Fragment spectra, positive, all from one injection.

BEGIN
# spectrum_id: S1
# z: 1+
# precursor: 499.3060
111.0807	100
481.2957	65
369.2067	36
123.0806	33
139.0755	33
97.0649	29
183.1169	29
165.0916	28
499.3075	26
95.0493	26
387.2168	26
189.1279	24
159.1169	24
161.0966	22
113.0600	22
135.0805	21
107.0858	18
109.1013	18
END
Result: The ion is C30H43O6+. Class: Steroids and steroid derivatives. Confidence 1.00. Retention 194 s.
Fragment ions: m/z 95.0493 C6H7O+; m/z 97.0649 C6H9O+; m/z 107.0858 C8H11+; m/z 109.1013 C8H13+; m/z 111.0807 C7H11O+; m/z 113.0600 C6H9O2+; m/z 123.0806 C8H11O+; m/z 135.0805 C9H11O+; m/z 139.0755 C8H11O2+; m/z 159.1169 C12H15+; m/z 161.0966 C11H13O+; m/z 165.0916 C10H13O2+; m/z 183.1169 C14H15+; m/z 189.1279 C13H17O+; m/z 369.2067 C23H29O4+; m/z 387.2168 C23H31O5+; m/z 481.2957 C30H41O5+; m/z 499.3075 precursor

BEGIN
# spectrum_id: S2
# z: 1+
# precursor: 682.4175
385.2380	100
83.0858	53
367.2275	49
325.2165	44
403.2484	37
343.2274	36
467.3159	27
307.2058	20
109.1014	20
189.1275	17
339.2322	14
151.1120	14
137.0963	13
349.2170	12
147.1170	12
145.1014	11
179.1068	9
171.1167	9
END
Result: Likely formula C36H56O11 ([M+NH4]+, ion C36H60NO11+). Class: Steroids and steroid derivatives. Confidence 0.99. Retention 194 s.
Fragment ions: m/z 83.0858 C6H11+; m/z 109.1014 C8H13+; m/z 137.0963 C9H13O+; m/z 145.1014 C11H13+; m/z 147.1170 C11H15+; m/z 151.1120 C10H15O+; m/z 171.1167 C13H15+; m/z 179.1068 C11H15O2+; m/z 189.1275 C13H17O+; m/z 307.2058 C22H27O+; m/z 325.2165 C22H29O2+; m/z 339.2322 C23H31O2+; m/z 343.2274 C22H31O3+; m/z 349.2170 C24H29O2+; m/z 367.2275 C24H31O3+; m/z 385.2380 C24H33O4+; m/z 403.2484 C24H35O5+

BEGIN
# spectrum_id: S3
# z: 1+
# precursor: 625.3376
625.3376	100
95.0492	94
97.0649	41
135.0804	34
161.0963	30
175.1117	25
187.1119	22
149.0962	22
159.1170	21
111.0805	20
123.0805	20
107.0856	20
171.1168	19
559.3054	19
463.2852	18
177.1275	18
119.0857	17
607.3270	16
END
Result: The ion is C36H49O9+. Confidence 0.91. Retention 209 s.
Fragment ions: m/z 95.0492 C6H7O+; m/z 97.0649 C6H9O+; m/z 107.0856 C8H11+; m/z 111.0805 C7H11O+; m/z 119.0857 C9H11+; m/z 123.0805 C8H11O+; m/z 135.0804 C9H11O+; m/z 149.0962 C10H13O+; m/z 159.1170 C12H15+; m/z 161.0963 C11H13O+; m/z 171.1168 C13H15+; m/z 175.1117 C12H15O+; m/z 177.1275 C12H17O+; m/z 187.1119 C13H15O+; m/z 463.2852 C30H39O4+; m/z 559.3054 C35H43O6+; m/z 607.3270 C36H47O8+; m/z 625.3376 precursor

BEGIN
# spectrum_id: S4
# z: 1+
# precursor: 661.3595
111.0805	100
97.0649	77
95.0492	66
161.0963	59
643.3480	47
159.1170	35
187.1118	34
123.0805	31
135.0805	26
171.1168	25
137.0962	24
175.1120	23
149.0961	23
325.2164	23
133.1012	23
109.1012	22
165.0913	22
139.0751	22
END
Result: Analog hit: 3-Epi-Isocucurbitacin D | CC(C)(O)C=CC(=O)C(C)(O)C1C(O)CC2(C)C3CC=C4C(CC(=O)C(O)C4(C)C)C3(C)C(=O)CC12C | [M+H-H2O]+ | delta +162.0528 | +C6H10O5. (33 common, 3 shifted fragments) That gives C36H53O11+. Most simply a hexose added (glycoside), position undetermined. Treat the relationship as a lead only. Retention 208 s.
Fragment ions: m/z 95.0492 C6H7O+; m/z 97.0649 C6H9O+; m/z 109.1012 C8H13+; m/z 111.0805 C7H11O+; m/z 123.0805 C8H11O+; m/z 133.1012 C10H13+; m/z 135.0805 C9H11O+; m/z 137.0962 C9H13O+; m/z 139.0751 C8H11O2+; m/z 149.0961 C10H13O+; m/z 159.1170 C12H15+; m/z 161.0963 C11H13O+; m/z 165.0913 C10H13O2+; m/z 171.1168 C13H15+; m/z 175.1120 C12H15O+; m/z 187.1118 C13H15O+; m/z 325.2164 C22H29O2+; m/z 643.3480 C36H51O10+

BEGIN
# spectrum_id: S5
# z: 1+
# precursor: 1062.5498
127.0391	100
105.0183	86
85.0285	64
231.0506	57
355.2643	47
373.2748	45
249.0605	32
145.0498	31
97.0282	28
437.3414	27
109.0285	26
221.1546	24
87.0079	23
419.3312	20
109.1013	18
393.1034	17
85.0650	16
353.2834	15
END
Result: Likely formula C51H80O22 ([M+NH4]+, ion C51H84NO22+). Class: Prenol lipids. Confidence 0.98. Retention 215 s.
Fragment ions: m/z 85.0285 C4H5O2+; m/z 85.0650 C5H9O+; m/z 87.0079 C3H3O3+; m/z 97.0282 C5H5O2+; m/z 105.0183 C3H5O4+; m/z 109.0285 C6H5O2+; m/z 109.1013 C8H13+; m/z 127.0391 C6H7O3+; m/z 145.0498 C6H9O4+; m/z 221.1546 C14H21O2+; m/z 231.0506 C9H11O7+; m/z 249.0605 C9H13O8+; m/z 353.2834 C25H37O+; m/z 355.2643 C24H35O2+; m/z 373.2748 C24H37O3+; m/z 393.1034 C15H21O12+; m/z 419.3312 C30H43O+; m/z 437.3414 C30H45O2+

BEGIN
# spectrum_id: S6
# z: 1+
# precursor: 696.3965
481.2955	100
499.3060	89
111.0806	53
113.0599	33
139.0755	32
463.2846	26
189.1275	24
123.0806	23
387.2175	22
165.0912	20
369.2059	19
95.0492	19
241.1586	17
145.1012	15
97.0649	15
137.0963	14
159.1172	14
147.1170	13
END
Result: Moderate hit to arvenin III, C1(CO)OC(OC2CC3C(=CCC4C3(C)C(=O)CC3(C)C(C(C)(O)C(=O)C=CC(C)(C)O)C(O)CC43C)C(C)(C)C2=O)C(O)C(O)C1O; C36H54O12 as [M+NH4]+. The formula is firmer than the structure. Compound class: Lipids and lipid-like molecules / Steroids and steroid derivatives. Retention 194 s.
Fragment ions: m/z 95.0492 C6H7O+; m/z 97.0649 C6H9O+; m/z 111.0806 C7H11O+; m/z 113.0599 C6H9O2+; m/z 123.0806 C8H11O+; m/z 137.0963 C9H13O+; m/z 139.0755 C8H11O2+; m/z 145.1012 C11H13+; m/z 147.1170 C11H15+; m/z 159.1172 C12H15+; m/z 189.1275 C13H17O+; m/z 241.1586 C17H21O+; m/z 369.2059 C23H29O4+; m/z 387.2175 C23H31O5+; m/z 499.3060 C30H43O6+

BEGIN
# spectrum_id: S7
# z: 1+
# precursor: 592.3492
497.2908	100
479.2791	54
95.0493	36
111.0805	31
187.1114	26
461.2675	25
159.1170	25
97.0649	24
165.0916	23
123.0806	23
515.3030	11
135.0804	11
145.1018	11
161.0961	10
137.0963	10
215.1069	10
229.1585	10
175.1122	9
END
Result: Likely formula C32H46O9 ([M+NH4]+, ion C32H50NO9+). Class: Steroids and steroid derivatives. Confidence 0.97. Retention 204 s.
Candidates for C32H46O9 [M+NH4]+, with the chance of each: 0.43 Cucurbitacin A, CC(=O)OC(C)(C)C=CC(=O)C(C)(O)C1C(O)CC2(C)C3CC=C4C(CC(O)C(=O)C4(C)C)C3(CO)C(=O)CC12C; 0.19 CC(=O)OC(C)(C)C=CC(=O)C(C)(O)C1C(O)CC2(C)C3C(O)C=C4C(CC(=O)C(O)C4(C)C)C3(C)C(=O)CC12C; 0.05 CC(=O)OC(C)(C)C(O)CC(=O)C(C)(O)C1C(O)CC2(C)C3CC=C4C(C=C(O)C(=O)C4(C)C)C3(C)C(=O)CC12C; 0.33 not listed
Fragment ions: m/z 95.0493 C6H7O+; m/z 97.0649 C6H9O+; m/z 111.0805 C7H11O+; m/z 123.0806 C8H11O+; m/z 135.0804 C9H11O+; m/z 137.0963 C9H13O+; m/z 145.1018 C11H13+; m/z 159.1170 C12H15+; m/z 161.0961 C11H13O+; m/z 165.0916 C10H13O2+; m/z 175.1122 C12H15O+; m/z 187.1114 C13H15O+; m/z 215.1069 C14H15O2+; m/z 229.1585 C16H21O+; m/z 461.2675 C30H37O4+; m/z 479.2791 C30H39O5+; m/z 497.2908 C30H41O6+; m/z 515.3030 C30H43O7+

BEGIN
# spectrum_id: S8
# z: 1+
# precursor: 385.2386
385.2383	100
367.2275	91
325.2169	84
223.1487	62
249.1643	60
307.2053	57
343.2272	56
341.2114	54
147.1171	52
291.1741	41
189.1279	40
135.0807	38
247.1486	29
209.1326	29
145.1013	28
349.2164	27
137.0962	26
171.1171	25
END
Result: The ion is C24H33O4+. Class: Steroids and steroid derivatives. May be an in-source fragment. Confidence 1.00. Retention 192 s.
Fragment ions: m/z 135.0807 C9H11O+; m/z 137.0962 C9H13O+; m/z 145.1013 C11H13+; m/z 147.1171 C11H15+; m/z 171.1171 C13H15+; m/z 189.1279 C13H17O+; m/z 209.1326 C16H17+; m/z 223.1487 C17H19+; m/z 249.1643 C19H21+; m/z 291.1741 C21H23O+; m/z 307.2053 C22H27O+; m/z 325.2169 C22H29O2+; m/z 341.2114 C22H29O3+; m/z 343.2272 C22H31O3+; m/z 349.2164 C24H29O2+; m/z 367.2275 C24H31O3+; m/z 385.2383 precursor

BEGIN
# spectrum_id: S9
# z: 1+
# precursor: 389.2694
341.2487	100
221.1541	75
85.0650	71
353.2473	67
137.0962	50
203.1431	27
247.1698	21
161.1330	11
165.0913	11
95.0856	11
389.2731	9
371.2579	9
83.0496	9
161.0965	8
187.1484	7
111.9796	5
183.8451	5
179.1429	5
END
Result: The ion is C24H37O4+. Confidence 0.97. Retention 204 s.
Fragment ions: m/z 83.0496 C5H7O+; m/z 85.0650 C5H9O+; m/z 95.0856 C7H11+; m/z 137.0962 C9H13O+; m/z 161.0965 C11H13O+; m/z 161.1330 C12H17+; m/z 165.0913 C10H13O2+; m/z 179.1429 C12H19O+; m/z 187.1484 C14H19+; m/z 203.1431 C14H19O+; m/z 221.1541 C14H21O2+; m/z 247.1698 C16H23O2+; m/z 341.2487 C23H33O2+; m/z 353.2473 C24H33O2+; m/z 371.2579 C24H35O3+; m/z 389.2731 precursor

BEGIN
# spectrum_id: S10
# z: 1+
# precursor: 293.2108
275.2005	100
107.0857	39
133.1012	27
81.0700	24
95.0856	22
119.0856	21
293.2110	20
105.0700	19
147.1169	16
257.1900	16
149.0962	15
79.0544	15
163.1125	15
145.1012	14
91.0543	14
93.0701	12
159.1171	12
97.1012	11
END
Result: The ion is C18H29O3+. Class: Fatty Acyls. Confidence 1.00. Retention 213 s.
Fragment ions: m/z 79.0544 C6H7+; m/z 81.0700 C6H9+; m/z 91.0543 C7H7+; m/z 93.0701 C7H9+; m/z 95.0856 C7H11+; m/z 97.1012 C7H13+; m/z 105.0700 C8H9+; m/z 107.0857 C8H11+; m/z 119.0856 C9H11+; m/z 133.1012 C10H13+; m/z 145.1012 C11H13+; m/z 147.1169 C11H15+; m/z 149.0962 C10H13O+; m/z 159.1171 C12H15+; m/z 163.1125 C11H15O+; m/z 257.1900 C18H25O+; m/z 275.2005 C18H27O2+; m/z 293.2110 precursor

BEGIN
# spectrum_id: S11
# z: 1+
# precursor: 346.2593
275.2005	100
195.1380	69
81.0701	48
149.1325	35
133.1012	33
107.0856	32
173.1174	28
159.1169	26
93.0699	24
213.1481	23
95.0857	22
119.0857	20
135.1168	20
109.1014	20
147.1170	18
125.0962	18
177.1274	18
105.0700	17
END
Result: Likely formula C18H32O5 ([M+NH4]+, ion C18H36NO5+). Class: Fatty Acyls. Confidence 0.98. Retention 214 s.
Fragment ions: m/z 81.0701 C6H9+; m/z 93.0699 C7H9+; m/z 95.0857 C7H11+; m/z 105.0700 C8H9+; m/z 107.0856 C8H11+; m/z 109.1014 C8H13+; m/z 119.0857 C9H11+; m/z 125.0962 C8H13O+; m/z 133.1012 C10H13+; m/z 135.1168 C10H15+; m/z 147.1170 C11H15+; m/z 149.1325 C11H17+; m/z 159.1169 C12H15+; m/z 173.1174 C9H17O3+; m/z 177.1274 C12H17O+; m/z 213.1481 C12H21O3+; m/z 275.2005 C18H27O2+

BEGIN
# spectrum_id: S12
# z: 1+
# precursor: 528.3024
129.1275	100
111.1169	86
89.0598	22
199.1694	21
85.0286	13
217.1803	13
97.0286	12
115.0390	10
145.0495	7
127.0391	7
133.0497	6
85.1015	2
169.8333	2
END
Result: Likely formula C23H42O12 ([M+NH4]+, ion C23H46NO12+). Class: Fatty Acyls. Confidence 0.97. Retention 203 s.
Fragment ions: m/z 85.0286 C4H5O2+; m/z 89.0598 C4H9O2+; m/z 97.0286 C5H5O2+; m/z 111.1169 C8H15+; m/z 115.0390 C5H7O3+; m/z 127.0391 C6H7O3+; m/z 129.1275 C8H17O+; m/z 133.0497 C5H9O4+; m/z 145.0495 C6H9O4+; m/z 199.1694 C12H23O2+; m/z 217.1803 C12H25O3+

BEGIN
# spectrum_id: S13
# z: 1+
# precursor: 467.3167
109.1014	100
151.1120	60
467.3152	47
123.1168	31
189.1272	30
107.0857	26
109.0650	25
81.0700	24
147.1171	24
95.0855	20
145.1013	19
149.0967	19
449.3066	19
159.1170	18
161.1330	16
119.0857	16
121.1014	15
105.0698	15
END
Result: The ion is C30H43O4+. May be an in-source fragment. Confidence 0.97. Retention 194 s.
Fragment ions: m/z 81.0700 C6H9+; m/z 95.0855 C7H11+; m/z 105.0698 C8H9+; m/z 107.0857 C8H11+; m/z 109.0650 C7H9O+; m/z 109.1014 C8H13+; m/z 119.0857 C9H11+; m/z 121.1014 C9H13+; m/z 123.1168 C9H15+; m/z 145.1013 C11H13+; m/z 147.1171 C11H15+; m/z 149.0967 C10H13O+; m/z 151.1120 C10H15O+; m/z 159.1170 C12H15+; m/z 161.1330 C12H17+; m/z 189.1272 C13H17O+; m/z 449.3066 C30H41O3+; m/z 467.3152 precursor

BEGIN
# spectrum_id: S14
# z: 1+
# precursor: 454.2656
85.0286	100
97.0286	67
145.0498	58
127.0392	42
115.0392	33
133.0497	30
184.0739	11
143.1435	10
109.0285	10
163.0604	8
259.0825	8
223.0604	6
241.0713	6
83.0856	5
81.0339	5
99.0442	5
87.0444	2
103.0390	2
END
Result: Likely formula C20H36O10 ([M+NH4]+, ion C20H40NO10+). Confidence 0.99. Retention 191 s.
Fragment ions: m/z 81.0339 C5H5O+; m/z 83.0856 C6H11+; m/z 85.0286 C4H5O2+; m/z 97.0286 C5H5O2+; m/z 99.0442 C5H7O2+; m/z 109.0285 C6H5O2+; m/z 115.0392 C5H7O3+; m/z 127.0392 C6H7O3+; m/z 133.0497 C5H9O4+; m/z 143.1435 C9H19O+; m/z 145.0498 C6H9O4+; m/z 163.0604 C6H11O5+; m/z 184.0739 C9H12O4+•; m/z 223.0604 C11H11O5+; m/z 241.0713 C11H13O6+

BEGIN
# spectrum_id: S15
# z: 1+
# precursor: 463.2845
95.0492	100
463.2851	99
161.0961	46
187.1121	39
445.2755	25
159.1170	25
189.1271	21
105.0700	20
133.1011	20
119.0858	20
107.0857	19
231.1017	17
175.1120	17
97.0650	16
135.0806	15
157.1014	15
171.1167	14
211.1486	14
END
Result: Best ion formula, uncertain: C30H39O4+. Confidence 0.76. Retention 209 s.
Fragment ions: m/z 95.0492 C6H7O+; m/z 97.0650 C6H9O+; m/z 105.0700 C8H9+; m/z 107.0857 C8H11+; m/z 119.0858 C9H11+; m/z 133.1011 C10H13+; m/z 135.0806 C9H11O+; m/z 157.1014 C12H13+; m/z 159.1170 C12H15+; m/z 161.0961 C11H13O+; m/z 171.1167 C13H15+; m/z 175.1120 C12H15O+; m/z 187.1121 C13H15O+; m/z 189.1271 C13H17O+; m/z 211.1486 C16H19+; m/z 231.1017 C14H15O3+; m/z 445.2755 C30H37O3+; m/z 463.2851 precursor

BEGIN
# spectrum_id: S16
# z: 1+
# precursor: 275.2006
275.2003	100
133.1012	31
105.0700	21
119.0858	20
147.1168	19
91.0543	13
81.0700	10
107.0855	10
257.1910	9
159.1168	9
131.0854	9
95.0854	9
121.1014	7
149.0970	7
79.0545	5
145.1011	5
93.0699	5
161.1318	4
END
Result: The ion is C18H27O2+. Class: Fatty Acyls. Confidence 1.00. Retention 214 s.
Fragment ions: m/z 79.0545 C6H7+; m/z 81.0700 C6H9+; m/z 91.0543 C7H7+; m/z 93.0699 C7H9+; m/z 95.0854 C7H11+; m/z 105.0700 C8H9+; m/z 107.0855 C8H11+; m/z 119.0858 C9H11+; m/z 121.1014 C9H13+; m/z 131.0854 C10H11+; m/z 133.1012 C10H13+; m/z 145.1011 C11H13+; m/z 147.1168 C11H15+; m/z 149.0970 C10H13O+; m/z 159.1168 C12H15+; m/z 161.1318 C12H17+; m/z 257.1910 C18H25O+; m/z 275.2003 precursor

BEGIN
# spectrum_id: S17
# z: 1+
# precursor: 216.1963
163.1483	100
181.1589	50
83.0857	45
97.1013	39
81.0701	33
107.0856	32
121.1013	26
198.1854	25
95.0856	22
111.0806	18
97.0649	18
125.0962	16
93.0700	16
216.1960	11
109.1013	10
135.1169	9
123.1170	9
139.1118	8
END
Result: The ion is C12H26NO2+. Confidence 1.00. Retention 207 s.
Fragment ions: m/z 81.0701 C6H9+; m/z 83.0857 C6H11+; m/z 93.0700 C7H9+; m/z 95.0856 C7H11+; m/z 97.0649 C6H9O+; m/z 97.1013 C7H13+; m/z 107.0856 C8H11+; m/z 109.1013 C8H13+; m/z 111.0806 C7H11O+; m/z 121.1013 C9H13+; m/z 123.1170 C9H15+; m/z 135.1169 C10H15+; m/z 139.1118 C9H15O+; m/z 163.1483 C12H19+; m/z 181.1589 C12H21O+; m/z 198.1854 C12H24NO+; m/z 216.1960 precursor

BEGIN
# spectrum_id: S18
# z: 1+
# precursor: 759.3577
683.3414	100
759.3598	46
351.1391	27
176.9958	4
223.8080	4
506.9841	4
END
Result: Likely formula C38H56O14 ([M+Na]+, ion C38H56NaO14+). Class: Steroids and steroid derivatives. Confidence 0.99. Retention 198 s.
Fragment ions: m/z 351.1391 C25H19O2+; m/z 759.3598 precursor

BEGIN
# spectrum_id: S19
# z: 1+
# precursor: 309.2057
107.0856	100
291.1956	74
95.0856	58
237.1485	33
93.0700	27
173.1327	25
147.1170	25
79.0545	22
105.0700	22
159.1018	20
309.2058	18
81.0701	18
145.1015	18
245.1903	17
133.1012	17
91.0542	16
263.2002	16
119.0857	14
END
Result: The ion is C18H29O4+. Confidence 0.98. Retention 206 s.
Fragment ions: m/z 79.0545 C6H7+; m/z 81.0701 C6H9+; m/z 91.0542 C7H7+; m/z 93.0700 C7H9+; m/z 95.0856 C7H11+; m/z 105.0700 C8H9+; m/z 107.0856 C8H11+; m/z 119.0857 C9H11+; m/z 133.1012 C10H13+; m/z 145.1015 C11H13+; m/z 147.1170 C11H15+; m/z 159.1018 C8H15O3+; m/z 173.1327 C13H17+; m/z 237.1485 C14H21O3+; m/z 245.1903 C17H25O+; m/z 263.2002 C17H27O2+; m/z 291.1956 C18H27O3+; m/z 309.2058 precursor

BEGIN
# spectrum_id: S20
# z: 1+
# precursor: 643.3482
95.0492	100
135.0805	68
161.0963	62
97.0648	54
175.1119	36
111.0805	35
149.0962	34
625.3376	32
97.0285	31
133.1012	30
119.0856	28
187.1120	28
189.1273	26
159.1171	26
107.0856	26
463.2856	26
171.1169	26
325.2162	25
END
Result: The ion is C36H51O10+. Class: Steroids and steroid derivatives. Confidence 0.94. Retention 209 s.
Fragment ions: m/z 95.0492 C6H7O+; m/z 97.0285 C5H5O2+; m/z 97.0648 C6H9O+; m/z 107.0856 C8H11+; m/z 111.0805 C7H11O+; m/z 119.0856 C9H11+; m/z 133.1012 C10H13+; m/z 135.0805 C9H11O+; m/z 149.0962 C10H13O+; m/z 159.1171 C12H15+; m/z 161.0963 C11H13O+; m/z 171.1169 C13H15+; m/z 175.1119 C12H15O+; m/z 187.1120 C13H15O+; m/z 189.1273 C13H17O+; m/z 325.2162 C22H29O2+; m/z 463.2856 C30H39O4+; m/z 625.3376 C36H49O9+

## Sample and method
Sample origin: Cucumis melo
MS platform: Q Exactive
Preparation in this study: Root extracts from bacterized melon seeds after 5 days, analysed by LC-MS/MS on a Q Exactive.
Treatment: uninoculated control
Setting: root position: mitad
Material: seed root
Time: 5 days
Title: Bacterized roots 3
